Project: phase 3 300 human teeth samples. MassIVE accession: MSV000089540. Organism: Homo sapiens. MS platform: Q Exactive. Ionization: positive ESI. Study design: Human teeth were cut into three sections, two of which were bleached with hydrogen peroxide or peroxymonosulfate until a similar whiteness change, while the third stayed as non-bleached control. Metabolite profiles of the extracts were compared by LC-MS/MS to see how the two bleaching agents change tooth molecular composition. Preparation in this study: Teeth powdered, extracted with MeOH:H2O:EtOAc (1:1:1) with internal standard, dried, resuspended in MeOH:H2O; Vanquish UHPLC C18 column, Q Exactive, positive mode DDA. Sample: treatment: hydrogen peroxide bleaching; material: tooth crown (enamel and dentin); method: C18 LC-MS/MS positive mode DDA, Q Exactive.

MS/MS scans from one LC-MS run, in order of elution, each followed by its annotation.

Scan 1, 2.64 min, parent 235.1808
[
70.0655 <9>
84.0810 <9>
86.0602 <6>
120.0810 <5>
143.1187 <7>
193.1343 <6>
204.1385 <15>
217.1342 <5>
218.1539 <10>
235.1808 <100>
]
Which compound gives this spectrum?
Fragments: 218.1539 C14H20NO+, 204.1385 C13H18NO+, 70.0655 C4H8N+. Ion C14H23N2O+, likely [M+H]+ of C14H22N2O; structure open.

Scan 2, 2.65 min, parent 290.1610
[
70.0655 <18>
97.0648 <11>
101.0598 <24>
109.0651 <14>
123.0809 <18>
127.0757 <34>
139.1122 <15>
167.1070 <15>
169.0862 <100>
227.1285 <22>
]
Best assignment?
Assigned ions: 169.0862 C9H13O3+, 127.0757 C7H11O2+, 101.0598 C5H9O2+. Ion C13H24NO6+, likely [M+NH4]+ of C13H20O6; structure open.
Candidates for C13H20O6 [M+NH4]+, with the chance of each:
- 6,8-dioxotridecanedioic acid, O=C(O)CCCCC(=O)CC(=O)CCCCC(=O)O: 5%
- CCC1CC(=O)OC(C)CC(=O)OC(C)CC(=O)O1: 3%
- CC(C)(CC(=O)CC(=O)CC(C)(C)C(=O)O)C(=O)O (in silico): 3%
- not listed: 89%

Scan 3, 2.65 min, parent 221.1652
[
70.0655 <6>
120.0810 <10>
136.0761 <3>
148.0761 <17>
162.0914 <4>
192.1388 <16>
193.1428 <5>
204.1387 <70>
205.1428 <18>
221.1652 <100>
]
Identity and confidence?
Fragments: 204.1387 C13H18NO+, 192.1388 C12H18NO+, 148.0761 C9H10NO+, 120.0810 C8H10N+. Ion C13H21N2O+, likely [M+H]+ of C13H20N2O; structure open.

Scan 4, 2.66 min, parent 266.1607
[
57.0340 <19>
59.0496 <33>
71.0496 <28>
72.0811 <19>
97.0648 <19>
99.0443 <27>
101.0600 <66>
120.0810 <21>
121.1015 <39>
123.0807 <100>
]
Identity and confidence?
Main product ions: 123.0807 C8H11O+, 121.1015 C9H13+, 101.0600 C5H9O2+. Composition C11H24NO6+; not identified further.

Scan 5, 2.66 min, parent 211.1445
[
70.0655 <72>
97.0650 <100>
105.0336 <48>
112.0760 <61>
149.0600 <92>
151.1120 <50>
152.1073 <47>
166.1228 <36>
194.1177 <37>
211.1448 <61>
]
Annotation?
Fragment formulas: 151.1120 C10H15O+, 112.0760 C6H10NO+, 97.0650 C6H9O+, 70.0655 C4H8N+. Ion C11H19N2O2+, likely [M+H]+ of C11H18N2O2; structure open.
